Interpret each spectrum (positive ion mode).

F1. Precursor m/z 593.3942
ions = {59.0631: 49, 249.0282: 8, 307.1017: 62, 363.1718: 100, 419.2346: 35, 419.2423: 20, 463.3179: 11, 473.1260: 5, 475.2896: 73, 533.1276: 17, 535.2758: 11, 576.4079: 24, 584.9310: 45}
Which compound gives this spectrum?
Unassigned. Retention 3.1 min.

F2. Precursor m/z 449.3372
ions = {59.0626: 40, 104.9931: 5, 315.2328: (3, "C21H31O2+"), 367.2833: (54, "C22H39O4+"), 375.2403: 2, 389.2648: 12, 389.2964: 2, 449.3383: (100, "C26H45N2O4+ precursor")}
What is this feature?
Ion formula C26H45N2O4+; adduct and structure open. Another ion of the same compound would help confirm this. Retention 3.1 min.

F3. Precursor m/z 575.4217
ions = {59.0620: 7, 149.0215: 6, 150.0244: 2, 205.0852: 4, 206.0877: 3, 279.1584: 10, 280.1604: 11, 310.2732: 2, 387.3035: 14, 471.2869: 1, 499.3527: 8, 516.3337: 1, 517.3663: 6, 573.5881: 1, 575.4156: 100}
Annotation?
Not annotated. Retention 3.2 min.

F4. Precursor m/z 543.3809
ions = {149.0739: (6, "C5H13N2OS+"), 294.2789: (4, "C19H36NO+"), 336.2899: (19, "C21H38NO2+"), 413.3191: (100, "C23H45N2O2S+"), 525.3721: (52, "C29H53N2O4S+"), 543.3793: (38, "C29H55N2O5S+ precursor")}
Which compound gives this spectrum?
Likely formula C29H54N2O5S ([M+H]+, ion C29H55N2O5S+). Class: Fatty Acyls. Retention 3.3 min.
Structure candidates for C29H54N2O5S [M+H]+, most likely first: CCCCCCCCC=CCCCCCCCC(=O)SCCNC(=O)CCNC(=O)C(O)C(C)(C)CO (in silico), p=17% | none of these, p=83%

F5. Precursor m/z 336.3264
ions = {55.0569: 2, 67.0563: 2, 69.0720: 2, 81.0710: 3, 83.0877: 2, 95.0860: (4, "C7H11+"), 97.1018: 2, 109.1009: (3, "C8H13+"), 121.1008: (2, "C9H13+"), 123.1161: (3, "C9H15+"), 133.1014: (2, "C10H13+"), 135.1160: (3, "C10H15+"), 137.1320: 2, 147.1156: 2, 149.1301: 2, 240.2327: (2, "C15H30NO+"), 301.2874: (13, "C22H37+"), 319.2980: (52, "C22H39O+"), 336.3260: (100, "C22H42NO+ precursor")}
Identity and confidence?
Ion formula C22H42NO+; adduct and structure open. Retention 3.8 min.

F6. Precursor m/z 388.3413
ions = {101.0594: (7, "C5H9O2+"), 111.0435: (11, "C6H7O2+"), 129.0537: (38, "C6H9O3+"), 147.0643: (12, "C6H11O4+"), 241.1788: 12, 259.1900: (20, "C14H27O4+"), 296.3280: 4, 371.2259: 7, 371.3155: (100, "C22H43O4+"), 388.3448: (17, "C22H46NO4+ precursor")}
Annotation?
Ion formula C22H46NO4+; adduct and structure open. Class: Fatty Acyls. Retention 4.0 min.

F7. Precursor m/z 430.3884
ions = {95.0865: 1, 156.1384: (1, "C9H18NO+"), 174.1483: (6, "C9H20NO2+"), 239.2364: (1, "C16H31O+"), 297.2781: (20, "C19H37O2+"), 395.3384: 1, 395.3586: 2, 412.3721: 2, 413.2574: 1, 413.3633: (3, "C25H49O4+"), 430.3884: (100, "C25H52NO4+ precursor")}
What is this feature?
Likely formula C25H51NO4 ([M+H]+, ion C25H52NO4+). Class: Fatty Acyls. Retention 4.0 min.
Structure candidates for C25H51NO4 [M+H]+, most likely first: CCCCCCCCCCCCCCCC(=O)OC(C)CN(CC(C)O)CC(C)O (in silico), p=17% | none of these, p=83%

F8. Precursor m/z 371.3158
ions = {57.0729: 3, 59.0626: 2, 71.0871: 4, 83.0501: 3, 101.0596: (12, "C5H9O2+"), 111.0441: (21, "C6H7O2+"), 129.0539: (73, "C6H9O3+"), 147.0643: (20, "C6H11O4+"), 241.1772: 19, 259.1897: (25, "C14H27O4+"), 354.3439: 3, 371.3143: (100, "C22H43O4+ precursor")}
Best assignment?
[M+H]+, C22H42O4, CCCCC(CC)COC(=O)CCCCC(=O)OCC(CC)CCCC, Di(2-ethylhexyl) adipate [level 2]. Belongs to Lipids and lipid-like molecules > Fatty Acyls. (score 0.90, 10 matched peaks). Retention 4.2 min.

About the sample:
Organism or sample type: Mus musculus
Material: tibialis anterior skeletal muscle
Health: muscular dystrophy model
Genotype: mdx/mTR mutant
Method: positive mode
Study: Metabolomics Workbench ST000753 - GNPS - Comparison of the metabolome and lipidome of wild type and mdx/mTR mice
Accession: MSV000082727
